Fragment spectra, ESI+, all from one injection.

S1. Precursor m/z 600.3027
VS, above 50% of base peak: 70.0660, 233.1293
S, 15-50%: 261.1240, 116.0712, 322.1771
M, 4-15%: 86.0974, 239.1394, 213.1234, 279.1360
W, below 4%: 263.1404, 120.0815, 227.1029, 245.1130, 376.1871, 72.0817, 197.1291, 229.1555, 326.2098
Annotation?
Ion formula C30H42N5O8+; adduct and structure open. Likely class: Polypeptides. Estimated probability 0.98. tR 8.9 min.
Peaks:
  70.0660: C4H8N+
  86.0974: C5H12N+
  116.0712: C5H10NO2+
  233.1293: C13H17N2O2+
  239.1394: C12H19N2O3+
  261.1240: C14H17N2O3+
  279.1360: C14H19N2O4+
  322.1771: C16H24N3O4+

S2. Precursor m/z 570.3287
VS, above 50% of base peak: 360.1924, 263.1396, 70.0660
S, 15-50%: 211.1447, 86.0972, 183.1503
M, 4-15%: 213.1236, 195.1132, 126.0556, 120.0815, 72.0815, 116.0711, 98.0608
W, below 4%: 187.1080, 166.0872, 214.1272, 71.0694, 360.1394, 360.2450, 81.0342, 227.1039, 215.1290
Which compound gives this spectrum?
Ion C30H44N5O6+, likely [M+H]+ of C30H43N5O6; structure open. Likely class: Polypeptides. Estimated probability 1.00. tR 8.9 min.
Peaks:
  70.0660: C4H8N+
  72.0815: C4H10N+
  86.0972: C5H12N+
  98.0608: C5H8NO+
  116.0711: C5H10NO2+
  120.0815: C8H10N+
  126.0556: C6H8NO2+
  183.1503: C10H19N2O+
  195.1132: C10H15N2O2+
  211.1447: C11H19N2O2+
  213.1236: C10H17N2O3+
  263.1396: C14H19N2O3+
  360.1924: C19H26N3O4+

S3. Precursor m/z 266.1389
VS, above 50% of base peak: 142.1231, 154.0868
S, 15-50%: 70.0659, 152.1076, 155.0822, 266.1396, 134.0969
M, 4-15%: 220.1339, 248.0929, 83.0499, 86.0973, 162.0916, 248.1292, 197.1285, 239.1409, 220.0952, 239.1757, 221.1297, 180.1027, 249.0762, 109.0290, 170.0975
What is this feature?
Tentative composition C14H20NO4+. Estimated probability 0.90. tR 8.9 min.
Peaks:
  70.0659: C4H8N+
  83.0499: C5H7O+
  86.0973: C5H12N+
  109.0290: C6H5O2+
  134.0969: C9H12N+
  142.1231: C8H16NO+
  152.1076: C9H14NO+
  154.0868: C8H12NO2+
  162.0916: C10H12NO+
  170.0975: C12H12N+ (C2H8O4 lost)
  180.1027: C10H14NO2+ (C4H6O2 lost)
  220.1339: C13H18NO2+ (CH2O2 lost)
  248.1292: C14H18NO3+ (H2O lost)
  266.1396: C14H20NO4+ precursor

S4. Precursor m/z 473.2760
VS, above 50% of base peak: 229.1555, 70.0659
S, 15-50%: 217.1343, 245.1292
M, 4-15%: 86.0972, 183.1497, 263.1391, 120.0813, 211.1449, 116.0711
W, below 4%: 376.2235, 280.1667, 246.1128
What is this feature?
Ion C25H37N4O5+, likely [M+H]+ of C25H36N4O5; structure open. Estimated probability 0.94. tR 8.9 min.
Peaks:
  70.0659: C4H8N+
  86.0972: C5H12N+
  116.0711: C5H10NO2+
  120.0813: C8H10N+
  183.1497: C10H19N2O+
  211.1449: C11H19N2O2+
  217.1343: C13H17N2O+
  229.1555: C11H21N2O3+
  245.1292: C14H17N2O2+
Possible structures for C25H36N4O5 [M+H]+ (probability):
  CCC(C)C(NC(=O)C1CCCN1C(=O)C(Cc1ccccc1)NC(=O)C1CCCN1)C(=O)O (in silico) (16%)
  CC(C)CC(NC(=O)C1CCCN1C(=O)C(Cc1ccccc1)NC(=O)C1CCCN1)C(=O)O (in silico) (5%)
  not listed (79%)

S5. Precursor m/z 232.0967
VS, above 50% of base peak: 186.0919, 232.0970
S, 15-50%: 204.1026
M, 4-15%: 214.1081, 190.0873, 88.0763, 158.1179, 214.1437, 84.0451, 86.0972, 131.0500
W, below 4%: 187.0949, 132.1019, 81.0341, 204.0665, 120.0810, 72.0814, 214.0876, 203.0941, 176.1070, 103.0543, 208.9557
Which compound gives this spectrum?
Ion formula C13H14NO3+; adduct and structure open. Estimated probability 0.99. tR 8.9 min.
Peaks:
  84.0451: C4H6NO+
  131.0500: C9H7O+
  186.0919: C12H12NO+ (CH2O2 lost)
  190.0873: C11H12NO2+ (C2H2O lost)
  204.1026: C12H14NO2+ (CO lost)
  232.0970: C13H14NO3+ precursor

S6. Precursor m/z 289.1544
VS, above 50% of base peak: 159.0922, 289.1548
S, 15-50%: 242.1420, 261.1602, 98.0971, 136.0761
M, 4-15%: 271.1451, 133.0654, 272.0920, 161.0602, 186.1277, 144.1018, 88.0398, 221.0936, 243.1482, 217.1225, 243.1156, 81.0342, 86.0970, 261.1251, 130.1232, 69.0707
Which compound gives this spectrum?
Ion formula C16H21N2O3+; adduct and structure open. Estimated probability 1.00. tR 8.9 min.
Peaks:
  69.0707: C5H9+
  81.0342: C5H5O+
  86.0970: C5H12N+
  88.0398: C3H6NO2+
  98.0971: C6H12N+
  130.1232: C7H16NO+
  133.0654: C9H9O+
  136.0761: C8H10NO+
  144.1018: C7H14NO2+
  159.0922: C10H11N2+
  161.0602: C10H9O2+
  186.1277: C13H16N+
  217.1225: C14H17O2+ (C2H4N2O lost)
  221.0936: C11H13N2O3+ (C5H8 lost)
  242.1420: C15H18N2O+•
  261.1251: C14H17N2O3+ (C2H4 lost)
  261.1602: C15H21N2O2+ (CO lost)
  271.1451: C16H19N2O2+ (H2O lost)
  289.1548: C16H21N2O3+ precursor

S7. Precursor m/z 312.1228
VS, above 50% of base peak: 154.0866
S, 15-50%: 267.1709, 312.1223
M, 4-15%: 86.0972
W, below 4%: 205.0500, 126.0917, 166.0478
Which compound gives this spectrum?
Tentative composition C18H18NO4+. This ion alone may not settle the call. Estimated probability 0.66. tR 8.9 min.
Peaks:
  154.0866: C8H12NO2+
  312.1223: C18H18NO4+ precursor

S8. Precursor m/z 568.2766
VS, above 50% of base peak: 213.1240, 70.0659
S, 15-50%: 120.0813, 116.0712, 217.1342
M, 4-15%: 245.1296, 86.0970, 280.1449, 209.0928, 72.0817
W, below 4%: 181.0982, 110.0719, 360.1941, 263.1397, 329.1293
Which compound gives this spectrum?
Ion formula C29H38N5O7+; adduct and structure open. Estimated probability 0.98. tR 8.9 min.
Peaks:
  70.0659: C4H8N+
  72.0817: C4H10N+
  86.0970: C5H12N+
  116.0712: C5H10NO2+
  120.0813: C8H10N+
  209.0928: C10H13N2O3+
  213.1240: C10H17N2O3+
  217.1342: C13H17N2O+
  245.1296: C14H17N2O2+
  280.1449: C17H18N3O+

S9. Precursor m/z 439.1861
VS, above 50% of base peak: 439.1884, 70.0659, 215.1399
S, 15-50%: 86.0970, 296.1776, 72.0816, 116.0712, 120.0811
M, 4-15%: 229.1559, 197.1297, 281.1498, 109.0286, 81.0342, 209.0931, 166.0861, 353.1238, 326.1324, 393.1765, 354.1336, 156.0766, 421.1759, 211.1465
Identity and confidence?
Tentative composition C24H27N2O6+. Estimated probability 0.53. tR 8.9 min.
Peaks:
  70.0659: C4H8N+
  72.0816: C4H10N+
  81.0342: C5H5O+
  86.0970: C5H12N+
  109.0286: C6H5O2+
  116.0712: C5H10NO2+
  120.0811: C8H10N+
  166.0861: C9H12NO2+
  197.1297: C10H17N2O2+
  209.0931: C10H13N2O3+
  215.1399: C10H19N2O3+
  281.1498: C14H21N2O4+
  296.1776: C20H24O2+•
  439.1884: C24H27N2O6+ precursor

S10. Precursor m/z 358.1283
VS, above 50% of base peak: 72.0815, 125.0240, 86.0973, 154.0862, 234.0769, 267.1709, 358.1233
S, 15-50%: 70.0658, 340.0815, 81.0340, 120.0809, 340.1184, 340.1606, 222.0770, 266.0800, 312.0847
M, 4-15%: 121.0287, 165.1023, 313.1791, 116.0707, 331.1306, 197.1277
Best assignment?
Tentative composition C19H20NO6+. Estimated probability 0.59. tR 9.0 min.
Peaks:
  70.0658: C4H8N+
  72.0815: C4H10N+
  81.0340: C5H5O+
  86.0973: C5H12N+
  116.0707: C5H10NO2+
  120.0809: C8H10N+
  121.0287: C7H5O2+
  125.0240: C6H5O3+
  154.0862: C8H12NO2+
  222.0770: C11H12NO4+
  234.0769: C12H12NO4+
  266.0800: C13H14O6+•
  340.1184: C19H18NO5+ (H2O lost)

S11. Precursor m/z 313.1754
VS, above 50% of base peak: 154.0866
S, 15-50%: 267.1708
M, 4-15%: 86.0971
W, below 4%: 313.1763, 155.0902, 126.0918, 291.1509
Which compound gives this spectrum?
Tentative composition C15H25N2O5+. Likely class: Carboxylic acids and derivatives. Estimated probability 0.66. tR 9.0 min.
Peaks:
  86.0971: C5H12N+
  154.0866: C8H12NO2+
  267.1708: C14H23N2O3+ (CH2O2 lost)
  313.1763: C15H25N2O5+ precursor

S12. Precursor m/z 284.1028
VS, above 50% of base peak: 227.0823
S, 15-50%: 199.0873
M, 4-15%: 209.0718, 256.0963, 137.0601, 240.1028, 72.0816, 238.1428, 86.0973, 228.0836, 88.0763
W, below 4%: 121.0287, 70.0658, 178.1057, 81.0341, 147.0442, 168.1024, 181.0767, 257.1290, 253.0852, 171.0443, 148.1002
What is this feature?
Ion C15H14N3O3+, likely [M+H]+ of C15H13N3O3; structure open. Estimated probability 0.98. tR 9.0 min.
Peaks:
  137.0601: C8H9O2+
  199.0873: C12H11N2O+ (C3H3NO2 lost)
  209.0718: C13H9N2O+ (C2H5NO2 lost)
  227.0823: C13H11N2O2+ (C2H3NO lost)

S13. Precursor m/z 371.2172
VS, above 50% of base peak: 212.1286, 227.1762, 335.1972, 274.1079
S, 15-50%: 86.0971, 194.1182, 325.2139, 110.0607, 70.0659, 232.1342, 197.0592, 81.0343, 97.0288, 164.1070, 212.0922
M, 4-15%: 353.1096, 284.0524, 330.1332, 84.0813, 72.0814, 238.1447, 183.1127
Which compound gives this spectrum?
Not annotated. tR 9.0 min.

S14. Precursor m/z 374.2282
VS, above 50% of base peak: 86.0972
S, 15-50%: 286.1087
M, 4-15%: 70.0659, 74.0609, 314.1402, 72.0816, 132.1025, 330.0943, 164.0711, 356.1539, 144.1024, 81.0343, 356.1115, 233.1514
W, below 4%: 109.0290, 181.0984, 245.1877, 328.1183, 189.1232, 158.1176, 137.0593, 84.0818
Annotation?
Ion C17H32N3O6+, likely [M+H]+ of C17H31N3O6; structure open. Estimated probability 0.91. tR 9.0 min.
Peaks:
  70.0659: C4H8N+
  72.0816: C4H10N+
  74.0609: C3H8NO+
  81.0343: C5H5O+
  86.0972: C5H12N+
  132.1025: C6H14NO2+
  144.1024: C7H14NO2+
  164.0711: C9H10NO2+
  233.1514: C10H21N2O4+

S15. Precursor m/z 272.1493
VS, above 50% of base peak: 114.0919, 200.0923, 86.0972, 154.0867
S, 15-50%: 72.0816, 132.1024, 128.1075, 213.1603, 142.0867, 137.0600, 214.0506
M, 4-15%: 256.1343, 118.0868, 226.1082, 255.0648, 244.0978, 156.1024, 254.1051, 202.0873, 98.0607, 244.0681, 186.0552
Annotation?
Tentative composition C13H22NO5+. Estimated probability 0.72. tR 9.0 min.
Peaks:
  72.0816: C4H10N+
  86.0972: C5H12N+
  98.0607: C5H8NO+
  114.0919: C6H12NO+
  118.0868: C5H12NO2+
  128.1075: C7H14NO+
  132.1024: C6H14NO2+
  137.0600: C8H9O2+
  142.0867: C7H12NO2+
  154.0867: C8H12NO2+
  156.1024: C8H14NO2+
  200.0923: C9H14NO4+ (C4H8O lost)
  202.0873: C12H12NO2+ (CH10O3 lost)
  226.1082: C11H16NO4+ (C2H6O lost)

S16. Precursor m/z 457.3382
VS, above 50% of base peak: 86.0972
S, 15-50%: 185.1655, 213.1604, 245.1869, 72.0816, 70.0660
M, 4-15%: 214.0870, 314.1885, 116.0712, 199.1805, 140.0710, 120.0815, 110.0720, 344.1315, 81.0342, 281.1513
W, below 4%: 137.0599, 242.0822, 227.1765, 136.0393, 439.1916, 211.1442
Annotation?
Ion C23H45N4O5+, likely [M+H]+ of C23H44N4O5; structure open. Estimated probability 0.97. tR 9.1 min.
Peaks:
  70.0660: C4H8N+
  72.0816: C4H10N+
  81.0342: C5H5O+
  86.0972: C5H12N+
  110.0720: C5H8N3+
  116.0712: C5H10NO2+
  120.0815: C8H10N+
  140.0710: C7H10NO2+
  185.1655: C10H21N2O+
  199.1805: C11H23N2O+
  213.1604: C11H21N2O2+
  214.0870: C13H12NO2+
  245.1869: C12H25N2O3+

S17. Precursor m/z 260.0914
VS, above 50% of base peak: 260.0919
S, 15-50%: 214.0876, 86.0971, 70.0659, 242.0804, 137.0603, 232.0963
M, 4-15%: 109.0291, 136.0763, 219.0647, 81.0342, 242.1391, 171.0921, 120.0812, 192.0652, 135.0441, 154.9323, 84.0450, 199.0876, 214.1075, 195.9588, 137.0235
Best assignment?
Ion formula C14H14NO4+; adduct and structure open. Estimated probability 0.98. tR 9.1 min.
Peaks:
  70.0659: C4H8N+
  81.0342: C5H5O+
  84.0450: C4H6NO+
  109.0291: C6H5O2+
  120.0812: C8H10N+
  135.0441: C8H7O2+
  136.0763: C8H10NO+
  137.0235: C7H5O3+
  137.0603: C8H9O2+
  214.0876: C13H12NO2+ (CH2O2 lost)
  260.0919: C14H14NO4+ precursor

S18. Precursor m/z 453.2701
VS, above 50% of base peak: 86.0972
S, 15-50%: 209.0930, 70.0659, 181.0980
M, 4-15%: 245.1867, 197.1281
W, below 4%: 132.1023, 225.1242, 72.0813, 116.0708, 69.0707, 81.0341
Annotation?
Ion formula C22H37N4O6+; adduct and structure open. Estimated probability 0.98. tR 9.1 min.
Peaks:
  70.0659: C4H8N+
  86.0972: C5H12N+
  181.0980: C9H13N2O2+
  209.0930: C10H13N2O3+
  245.1867: C12H25N2O3+

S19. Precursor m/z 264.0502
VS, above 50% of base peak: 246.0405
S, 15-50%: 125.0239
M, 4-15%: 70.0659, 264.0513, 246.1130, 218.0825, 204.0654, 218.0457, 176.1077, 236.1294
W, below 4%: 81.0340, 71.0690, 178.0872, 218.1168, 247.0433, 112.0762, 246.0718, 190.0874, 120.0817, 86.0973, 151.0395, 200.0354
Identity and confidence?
Ion C12H10NO6+, likely [M+H]+ of C12H9NO6; structure open. Estimated probability 0.95. tR 9.1 min.
Peaks:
  125.0239: C6H5O3+
  218.0457: C11H8NO4+ (CH2O2 lost)
  246.0405: C12H8NO5+ (H2O lost)
  264.0513: C12H10NO6+ precursor

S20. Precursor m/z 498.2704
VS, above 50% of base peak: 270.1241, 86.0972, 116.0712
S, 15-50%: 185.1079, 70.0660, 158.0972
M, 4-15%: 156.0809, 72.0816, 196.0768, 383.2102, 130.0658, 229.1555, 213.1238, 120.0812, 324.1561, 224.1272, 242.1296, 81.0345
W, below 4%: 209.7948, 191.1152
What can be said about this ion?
Ion C26H36N5O5+, likely [M+H]+ of C26H35N5O5; structure open. Likely class: Polypeptides. Estimated probability 0.99. tR 9.1 min.
Peaks:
  70.0660: C4H8N+
  72.0816: C4H10N+
  81.0345: C5H5O+
  86.0972: C5H12N+
  116.0712: C5H10NO2+
  120.0812: C8H10N+
  130.0658: C9H8N+
  156.0809: C11H10N+
  158.0972: C11H12N+
  185.1079: C12H13N2+
  196.0768: C13H10NO+
  213.1238: C10H17N2O3+
  229.1555: C11H21N2O3+
  242.1296: C14H16N3O+
  270.1241: C15H16N3O2+
  324.1561: C15H22N3O5+
  383.2102: C21H27N4O3+

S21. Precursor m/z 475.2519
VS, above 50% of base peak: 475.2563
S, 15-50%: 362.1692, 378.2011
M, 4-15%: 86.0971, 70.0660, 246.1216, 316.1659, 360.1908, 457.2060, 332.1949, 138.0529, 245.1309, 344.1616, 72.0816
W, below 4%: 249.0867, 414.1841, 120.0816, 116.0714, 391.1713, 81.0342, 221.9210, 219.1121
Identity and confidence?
Ion C22H36N4NaO6+, likely [M+Na]+ of C22H36N4O6; structure open. Estimated probability 0.98. tR 9.1 min.
Peaks:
  70.0660: C4H8N+
  72.0816: C4H10N+
  81.0342: C5H5O+
  86.0971: C5H12N+
  116.0714: C5H10NO2+
  120.0816: C8H10N+
  138.0529: C5H9NNaO2+
  219.1121: C10H16N2NaO2+
  246.1216: C11H17N3NaO2+
  249.0867: C10H14N2NaO4+
  332.1949: C16H27N3NaO3+
  360.1908: C17H27N3NaO4+
  362.1692: C16H25N3NaO5+
  378.2011: C17H29N3NaO5+ (C5H7NO lost)
  475.2563: C22H36N4NaO6+ precursor

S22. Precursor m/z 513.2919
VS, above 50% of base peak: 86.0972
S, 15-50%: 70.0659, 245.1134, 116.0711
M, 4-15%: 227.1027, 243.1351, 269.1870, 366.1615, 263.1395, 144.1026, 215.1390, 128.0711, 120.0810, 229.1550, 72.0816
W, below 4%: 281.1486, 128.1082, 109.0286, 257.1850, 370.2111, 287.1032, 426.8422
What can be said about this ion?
Ion C24H41N4O8+, likely [M+H]+ of C24H40N4O8; structure open. Estimated probability 0.97. tR 9.1 min.
Peaks:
  70.0659: C4H8N+
  72.0816: C4H10N+
  86.0972: C5H12N+
  116.0711: C5H10NO2+
  120.0810: C8H10N+
  128.0711: C6H10NO2+
  144.1026: C7H14NO2+
  215.1390: C10H19N2O3+
  227.1027: C10H15N2O4+
  229.1550: C11H21N2O3+
  243.1351: C11H19N2O4+
  245.1134: C10H17N2O5+
  263.1395: C14H19N2O3+
  269.1870: C14H25N2O3+

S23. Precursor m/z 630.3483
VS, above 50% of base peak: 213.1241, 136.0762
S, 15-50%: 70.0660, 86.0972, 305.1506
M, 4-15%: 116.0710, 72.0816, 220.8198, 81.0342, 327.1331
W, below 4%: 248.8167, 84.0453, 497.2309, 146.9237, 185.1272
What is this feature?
Ion C32H48N5O8+, likely [M+H]+ of C32H47N5O8; structure open. Likely class: Polypeptides. Estimated probability 0.97. tR 9.1 min.
Peaks:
  70.0660: C4H8N+
  72.0816: C4H10N+
  81.0342: C5H5O+
  86.0972: C5H12N+
  116.0710: C5H10NO2+
  136.0762: C8H10NO+
  213.1241: C10H17N2O3+
  305.1506: C16H21N2O4+

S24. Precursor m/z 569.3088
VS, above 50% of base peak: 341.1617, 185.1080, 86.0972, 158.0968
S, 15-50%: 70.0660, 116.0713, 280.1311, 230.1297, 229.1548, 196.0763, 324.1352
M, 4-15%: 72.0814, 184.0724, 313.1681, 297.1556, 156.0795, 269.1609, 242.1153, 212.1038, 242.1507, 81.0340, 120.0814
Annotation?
Ion C29H41N6O6+, likely [M+H]+ of C29H40N6O6; structure open. Estimated probability 0.96. tR 9.1 min.
Peaks:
  70.0660: C4H8N+
  72.0814: C4H10N+
  81.0340: C5H5O+
  86.0972: C5H12N+
  116.0713: C5H10NO2+
  120.0814: C8H10N+
  158.0968: C11H12N+
  184.0724: C7H10N3O3+
  185.1080: C12H13N2+
  196.0763: C13H10NO+
  212.1038: C9H14N3O3+
  229.1548: C11H21N2O3+
  230.1297: C13H16N3O+
  242.1153: C10H16N3O4+
  242.1507: C11H20N3O3+
  280.1311: C13H18N3O4+
  313.1681: C17H21N4O2+
  324.1352: C18H18N3O3+
  341.1617: C18H21N4O3+

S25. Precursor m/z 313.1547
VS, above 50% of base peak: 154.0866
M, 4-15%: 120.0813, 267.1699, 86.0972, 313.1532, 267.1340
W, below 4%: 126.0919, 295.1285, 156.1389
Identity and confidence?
Tentative composition C18H21N2O3+. Possibly formed in the source. Estimated probability 0.70. tR 9.1 min.
Peaks:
  86.0972: C5H12N+
  120.0813: C8H10N+
  154.0866: C8H12NO2+
  313.1532: C18H21N2O3+ precursor

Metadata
Source given for the study: cereal vinegar sediment (food)
Instrument: Q Exactive HF-X
Study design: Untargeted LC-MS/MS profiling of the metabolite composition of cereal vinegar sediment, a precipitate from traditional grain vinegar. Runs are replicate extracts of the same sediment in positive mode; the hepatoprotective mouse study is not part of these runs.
Material: cereal vinegar sediment
Method: positive mode, HSS T3, Q Exactive HF-X
Extract: 80% methanol
Dataset: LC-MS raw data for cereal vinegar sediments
